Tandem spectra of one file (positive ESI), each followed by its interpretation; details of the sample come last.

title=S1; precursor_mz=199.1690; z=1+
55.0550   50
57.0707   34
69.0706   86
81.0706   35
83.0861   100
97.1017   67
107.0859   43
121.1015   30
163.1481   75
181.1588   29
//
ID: Ion formula C12H23O2+; adduct and structure open. Estimated probability 1.00. Retention 5.8 min.
Candidates, with the chance of each: 5-Dodecanolide, CCCCCCCC1CCCC(=O)O1 as [M+H]+ (0.30) | 3-hydroxylauric acid, CCCCCCCCCC(O)CC(=O)O as [M+H-H2O]+ (0.03) | not listed (0.67)
Assigned peaks: 181.1588 C12H21O+ loss of H2O | 163.1481 C12H19+ loss of 2 H2O | 121.1015 C9H13+ loss of C3H10O2 | 107.0859 C8H11+ loss of C4H12O2 | 97.1017 C7H13+ loss of C5H10O2 | 83.0861 C6H11+ loss of C6H12O2 | 81.0706 C6H9+ loss of C6H14O2 | 69.0706 C5H9+ loss of C7H14O2 | 57.0707 C4H9+ loss of C8H14O2 | 55.0550 C4H7+ loss of C8H16O2

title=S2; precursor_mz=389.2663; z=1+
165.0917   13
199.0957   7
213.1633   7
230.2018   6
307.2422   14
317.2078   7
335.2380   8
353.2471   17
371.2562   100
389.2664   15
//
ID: Tentative composition C22H38NaO4+. Estimated probability 0.63. Retention 5.8 min.
Assigned peaks: 389.2664 precursor | 371.2562 C22H36NaO3+ loss of H2O | 213.1633 C16H21+ loss of C6H17NaO4 | 165.0917 C10H13O2+

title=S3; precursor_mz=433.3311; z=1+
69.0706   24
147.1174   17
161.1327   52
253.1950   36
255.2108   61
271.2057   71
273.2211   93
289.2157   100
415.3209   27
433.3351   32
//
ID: Ion formula C27H45O4+; adduct and structure open. Estimated probability 1.00. Retention 5.9 min.
Assigned peaks: 433.3351 precursor | 415.3209 C27H43O3+ loss of H2O | 289.2157 C19H29O2+ loss of C8H16O2 | 273.2211 C19H29O+ loss of C8H16O3 | 271.2057 C19H27O+ loss of C8H18O3 | 255.2108 C19H27+ loss of C8H18O4 | 161.1327 C12H17+ | 147.1174 C11H15+ | 69.0706 C5H9+

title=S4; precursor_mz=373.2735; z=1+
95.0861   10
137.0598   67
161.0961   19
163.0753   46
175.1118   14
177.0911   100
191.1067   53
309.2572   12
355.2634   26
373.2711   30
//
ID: Ion formula C24H37O3+; adduct and structure open. Estimated probability 1.00. Retention 5.9 min.
Assigned peaks: 373.2711 precursor | 355.2634 C24H35O2+ loss of H2O | 309.2572 C23H33+ loss of CH2O2 + H2O | 191.1067 C12H15O2+ loss of C12H22O | 177.0911 C11H13O2+ loss of C13H24O | 175.1118 C12H15O+ loss of C12H22O2 | 163.0753 C10H11O2+ | 161.0961 C11H13O+ | 137.0598 C8H9O2+ | 95.0861 C7H11+

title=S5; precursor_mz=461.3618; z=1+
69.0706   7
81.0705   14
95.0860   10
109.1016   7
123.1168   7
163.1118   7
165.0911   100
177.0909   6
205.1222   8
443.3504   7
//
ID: Ion formula C29H49O4+; adduct and structure open. Class: Prenol lipids. Estimated probability 1.00. Retention 5.9 min.
Assigned peaks: 205.1222 C13H17O2+ | 177.0909 C11H13O2+ | 165.0911 C10H13O2+ | 163.1118 C11H15O+ | 123.1168 C9H15+ | 109.1016 C8H13+ | 95.0860 C7H11+ | 81.0705 C6H9+ | 69.0706 C5H9+

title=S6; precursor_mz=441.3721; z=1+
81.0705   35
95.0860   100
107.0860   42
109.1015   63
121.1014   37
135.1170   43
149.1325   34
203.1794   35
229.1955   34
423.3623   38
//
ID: Ion formula C30H49O2+; adduct and structure open. Class: Prenol lipids. Estimated probability 1.00. Retention 5.9 min.
Assigned peaks: 423.3623 C30H47O+ loss of H2O | 229.1955 C17H25+ | 203.1794 C15H23+ | 149.1325 C11H17+ | 135.1170 C10H15+ | 121.1014 C9H13+ | 109.1015 C8H13+ | 107.0860 C8H11+ | 95.0860 C7H11+ | 81.0705 C6H9+

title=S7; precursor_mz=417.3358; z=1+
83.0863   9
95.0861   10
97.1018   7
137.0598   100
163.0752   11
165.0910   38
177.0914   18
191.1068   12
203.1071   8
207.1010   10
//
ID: Ion formula C27H45O3+; adduct and structure open. Estimated probability 0.99. Retention 6.0 min.
Assigned peaks: 207.1010 C12H15O3+ | 203.1071 C13H15O2+ | 191.1068 C12H15O2+ | 177.0914 C11H13O2+ | 165.0910 C10H13O2+ | 163.0752 C10H11O2+ | 137.0598 C8H9O2+ | 97.1018 C7H13+ | 95.0861 C7H11+ | 83.0863 C6H11+

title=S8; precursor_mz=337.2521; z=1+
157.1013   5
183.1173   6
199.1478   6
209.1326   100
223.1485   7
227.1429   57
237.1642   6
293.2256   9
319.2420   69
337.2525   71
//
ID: Tentative composition C24H33O+. Estimated probability 0.84. Retention 6.0 min.
Assigned peaks: 337.2525 precursor | 319.2420 C24H31+ loss of H2O | 293.2256 C22H29+ loss of C2H4O | 237.1642 C18H21+ loss of C6H12O | 227.1429 C16H19O+ loss of C8H14 | 223.1485 C17H19+ loss of C7H14O | 209.1326 C16H17+ loss of C8H16O | 199.1478 C15H19+ loss of C9H14O | 183.1173 C14H15+ loss of C10H18O | 157.1013 C12H13+ loss of C12H20O

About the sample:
Source: Homo sapiens
Instrument: Q Exactive
Study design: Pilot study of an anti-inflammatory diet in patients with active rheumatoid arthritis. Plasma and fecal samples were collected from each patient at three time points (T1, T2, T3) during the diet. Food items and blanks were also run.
Sample: extract: methanol-water (1:1); material: feces; time: visit T1; treatment: anti-inflammatory diet; method: C18 reverse phase, ESI positive, Q Exactive; clinical group: rheumatoid arthritis
Study: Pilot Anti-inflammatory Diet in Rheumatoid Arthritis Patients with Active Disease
Tags: rheumatoid arthritis, diet
